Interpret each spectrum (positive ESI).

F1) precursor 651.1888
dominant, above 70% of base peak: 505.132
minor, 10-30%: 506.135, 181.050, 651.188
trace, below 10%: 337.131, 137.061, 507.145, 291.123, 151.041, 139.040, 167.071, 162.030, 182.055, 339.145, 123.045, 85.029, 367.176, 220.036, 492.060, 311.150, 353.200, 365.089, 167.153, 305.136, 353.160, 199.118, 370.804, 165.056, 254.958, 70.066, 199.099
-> Likely formula C28H36O16 ([M+Na]+, ion C28H36NaO16+). Class: Tannins. Elutes at 138 s.
Chance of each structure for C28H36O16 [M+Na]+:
  COc1cc(OC2OC(COC(=O)c3cc(OC)c(OC4OC(C)C(O)C(O)C4O)c(OC)c3)C(O)C(O)C2O)ccc1O (0.08)
  COc1cc(OC2OC(COC(=O)c3cc(OC)c(O)c(OC)c3)C(O)C(O)C2O)ccc1OC1OC(C)C(O)C(O)C1O (in silico) (0.05)
  COc1cc(O)ccc1OC1OC(COC(=O)c2cc(OC)c(OC3OC(C)C(O)C(O)C3O)c(OC)c2)C(O)C(O)C1O (in silico) (0.04)
  not listed (0.83)
Assigned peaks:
  181.050 C9H9O4+
  337.131 C17H21O7+
  505.132 C22H26NaO12+
  651.188 C28H36NaO16+ (precursor)

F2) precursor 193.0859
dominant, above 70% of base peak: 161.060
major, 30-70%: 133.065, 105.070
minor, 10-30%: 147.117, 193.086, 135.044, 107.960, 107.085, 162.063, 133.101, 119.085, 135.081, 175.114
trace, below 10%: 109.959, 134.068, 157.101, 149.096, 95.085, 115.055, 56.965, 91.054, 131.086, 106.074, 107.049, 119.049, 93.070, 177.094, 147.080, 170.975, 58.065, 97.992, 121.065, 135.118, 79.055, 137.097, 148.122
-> Ion formula C11H13O3+; adduct and structure open. Elutes at 129 s.
Assigned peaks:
  79.055 C6H7+
  91.054 C7H7+
  93.070 C7H9+
  95.085 C7H11+
  105.070 C8H9+
  107.049 C7H7O+
  107.085 C8H11+
  115.055 C9H7+
  119.049 C8H7O+
  119.085 C9H11+
  121.065 C8H9O+
  131.086 C10H11+
  133.065 C9H9O+
  135.044 C8H7O2+
  135.081 C9H11O+
  137.097 C9H13O+
  147.080 C10H11O+
  149.096 C10H13O+
  161.060 C10H9O2+
  193.086 C11H13O3+ (precursor)

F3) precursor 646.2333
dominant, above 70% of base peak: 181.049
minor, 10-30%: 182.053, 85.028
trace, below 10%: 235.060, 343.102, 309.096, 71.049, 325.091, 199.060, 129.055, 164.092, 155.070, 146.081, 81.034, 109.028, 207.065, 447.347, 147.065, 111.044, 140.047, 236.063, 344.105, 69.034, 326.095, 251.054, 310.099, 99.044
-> Likely formula C28H36O16 ([M+NH4]+, ion C28H40NO16+). Class: Tannins. Elutes at 138 s.
Assigned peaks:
  71.049 C4H7O+
  85.028 C4H5O2+
  129.055 C6H9O3+
  181.049 C9H9O4+
  199.060 C9H11O5+
  235.060 C12H11O5+
  309.096 C15H17O7+
  325.091 C15H17O8+
  343.102 C15H19O9+

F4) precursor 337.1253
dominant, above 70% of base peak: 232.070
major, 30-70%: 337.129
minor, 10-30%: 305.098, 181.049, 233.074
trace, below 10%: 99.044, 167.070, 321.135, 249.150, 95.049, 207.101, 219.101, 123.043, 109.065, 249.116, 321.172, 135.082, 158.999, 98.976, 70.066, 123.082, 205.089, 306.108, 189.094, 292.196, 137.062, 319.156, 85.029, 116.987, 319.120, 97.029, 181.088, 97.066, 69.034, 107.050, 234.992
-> No annotation. Elutes at 134 s.

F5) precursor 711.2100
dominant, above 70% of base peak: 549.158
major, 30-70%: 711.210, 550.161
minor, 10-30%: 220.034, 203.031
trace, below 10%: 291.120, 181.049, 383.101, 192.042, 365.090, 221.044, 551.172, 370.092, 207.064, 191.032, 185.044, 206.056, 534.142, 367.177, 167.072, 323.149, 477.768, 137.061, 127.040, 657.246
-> Likely formula C30H40O18 ([M+Na]+, ion C30H40NaO18+). Class: Tannins. Elutes at 139 s.
Chance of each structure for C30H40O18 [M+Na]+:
  COc1cc(C(=O)OCC2OC(Oc3c(OC)cc(CO)cc3OC)C(O)C(O)C2O)cc(OC)c1OC1OC(CO)C(O)C(O)C1O (in silico) (0.19)
  COc1cc(OC2OC(COC(=O)c3cc(OC)c(OC4OC(CO)C(O)C(O)C4O)c(OC)c3)C(O)C(O)C2O)cc(OC)c1OC (in silico) (0.03)
  not listed (0.78)
Assigned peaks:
  181.049 C9H9O4+
  203.031 C9H8NaO4+
  291.120 C14H20NaO5+
  549.158 C24H30NaO13+
  711.210 C30H40NaO18+ (precursor)

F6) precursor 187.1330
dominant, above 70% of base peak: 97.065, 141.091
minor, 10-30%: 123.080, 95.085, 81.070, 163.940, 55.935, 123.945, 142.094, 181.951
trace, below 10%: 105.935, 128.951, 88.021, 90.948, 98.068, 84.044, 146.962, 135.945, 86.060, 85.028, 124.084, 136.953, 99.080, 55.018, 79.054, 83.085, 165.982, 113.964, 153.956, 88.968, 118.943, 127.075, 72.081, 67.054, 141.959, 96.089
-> Ion formula C10H19O3+; adduct and structure open. Another ion of the same compound would help confirm this. Elutes at 136 s.
Assigned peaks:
  81.070 C6H9+
  95.085 C7H11+
  97.065 C6H9O+
  141.091 C8H13O2+

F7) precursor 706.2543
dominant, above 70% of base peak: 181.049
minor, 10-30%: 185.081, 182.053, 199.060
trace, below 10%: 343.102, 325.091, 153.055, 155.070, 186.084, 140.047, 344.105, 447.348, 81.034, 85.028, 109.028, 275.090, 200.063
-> Likely formula C30H40O18 ([M+NH4]+, ion C30H44NO18+). Class: Tannins. Elutes at 139 s.
Assigned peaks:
  153.055 C8H9O3+
  181.049 C9H9O4+
  185.081 C9H13O4+
  199.060 C9H11O5+
  325.091 C15H17O8+
  343.102 C15H19O9+

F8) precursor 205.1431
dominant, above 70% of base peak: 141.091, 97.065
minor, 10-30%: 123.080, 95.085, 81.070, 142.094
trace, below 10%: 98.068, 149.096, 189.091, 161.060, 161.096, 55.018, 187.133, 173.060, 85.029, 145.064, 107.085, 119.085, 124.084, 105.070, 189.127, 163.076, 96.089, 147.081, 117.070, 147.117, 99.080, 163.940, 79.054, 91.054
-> Likely formula C10H20O4 ([M+H]+, ion C10H21O4+). Elutes at 135 s.
Assigned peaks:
  81.070 C6H9+
  95.085 C7H11+
  97.065 C6H9O+
  141.091 C8H13O2+

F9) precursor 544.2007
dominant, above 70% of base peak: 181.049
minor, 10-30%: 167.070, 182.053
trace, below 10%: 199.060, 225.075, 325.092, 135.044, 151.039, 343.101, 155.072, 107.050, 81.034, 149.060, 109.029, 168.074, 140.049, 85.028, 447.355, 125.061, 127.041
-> Likely formula C24H30O13 ([M+NH4]+, ion C24H34NO13+). Class: Tannins. Elutes at 129 s.
Chance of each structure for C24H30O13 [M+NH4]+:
  COc1cc(C(=O)OCC2OC(Oc3c(OC)cc(CO)cc3OC)C(O)C(O)C2O)cc(OC)c1O (in silico) (0.18)
  COc1cc(COC2OC(COC(=O)c3cc(OC)c(O)c(OC)c3)C(O)C(O)C2O)cc(OC)c1O (in silico) (0.03)
  not listed (0.79)
Assigned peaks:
  135.044 C8H7O2+
  151.039 C8H7O3+
  167.070 C9H11O3+
  181.049 C9H9O4+
  199.060 C9H11O5+
  225.075 C11H13O5+
  325.092 C15H17O8+
  343.101 C15H19O9+

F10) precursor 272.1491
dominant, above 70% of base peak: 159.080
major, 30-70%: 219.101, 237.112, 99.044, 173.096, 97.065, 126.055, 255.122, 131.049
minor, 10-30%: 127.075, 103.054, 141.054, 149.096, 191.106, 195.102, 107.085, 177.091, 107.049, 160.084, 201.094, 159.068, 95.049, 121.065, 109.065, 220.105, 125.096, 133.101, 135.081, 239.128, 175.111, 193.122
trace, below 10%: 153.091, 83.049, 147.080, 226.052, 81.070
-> Ion formula C13H22NO5+; adduct and structure open. Elutes at 132 s.
Assigned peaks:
  81.070 C6H9+
  83.049 C5H7O+
  95.049 C6H7O+
  97.065 C6H9O+
  99.044 C5H7O2+
  103.054 C8H7+
  107.049 C7H7O+
  107.085 C8H11+
  109.065 C7H9O+
  121.065 C8H9O+
  127.075 C7H11O2+
  131.049 C9H7O+
  133.101 C10H13+
  135.081 C9H11O+
  141.054 C7H9O3+
  147.080 C10H11O+
  149.096 C10H13O+
  153.091 C9H13O2+
  159.080 C11H11O+
  173.096 C12H13O+
  175.111 C12H15O+
  177.091 C11H13O2+
  191.106 C12H15O2+
  193.122 C12H17O2+
  195.102 C11H15O3+
  219.101 C13H15O3+
  237.112 C13H17O4+
  255.122 C13H19O5+

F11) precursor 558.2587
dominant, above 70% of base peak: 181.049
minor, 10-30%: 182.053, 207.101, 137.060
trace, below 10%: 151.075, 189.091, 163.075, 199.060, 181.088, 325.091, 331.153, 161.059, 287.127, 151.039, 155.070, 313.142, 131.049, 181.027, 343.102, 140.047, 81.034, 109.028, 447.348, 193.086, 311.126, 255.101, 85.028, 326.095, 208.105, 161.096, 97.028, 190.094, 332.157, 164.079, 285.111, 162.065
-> Likely formula C26H36O12 ([M+NH4]+, ion C26H40NO12+). Elutes at 134 s.
Assigned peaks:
  137.060 C8H9O2+
  151.039 C8H7O3+
  151.075 C9H11O2+
  155.070 C8H11O3+
  161.059 C10H9O2+
  163.075 C10H11O2+
  181.049 C9H9O4+
  189.091 C12H13O2+
  199.060 C9H11O5+
  207.101 C12H15O3+
  287.127 C17H19O4+
  325.091 C15H17O8+
  331.153 C19H23O5+

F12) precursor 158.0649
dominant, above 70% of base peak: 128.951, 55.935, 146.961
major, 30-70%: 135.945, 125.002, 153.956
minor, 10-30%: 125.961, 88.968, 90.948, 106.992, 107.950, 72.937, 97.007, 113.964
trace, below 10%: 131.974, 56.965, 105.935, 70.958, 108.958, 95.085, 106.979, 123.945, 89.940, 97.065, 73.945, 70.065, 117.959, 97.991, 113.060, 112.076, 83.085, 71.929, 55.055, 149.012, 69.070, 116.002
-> No annotation. Elutes at 132 s.

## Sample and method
Sample origin: Homo sapiens
Acquired on: Q Exactive
Study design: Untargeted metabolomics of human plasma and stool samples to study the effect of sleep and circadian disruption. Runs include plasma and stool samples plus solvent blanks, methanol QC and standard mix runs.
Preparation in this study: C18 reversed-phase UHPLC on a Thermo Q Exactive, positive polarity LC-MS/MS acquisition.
Method: C18 RP-UHPLC, positive mode, Q Exactive
Material: feces
Title: ONR HumanStudy
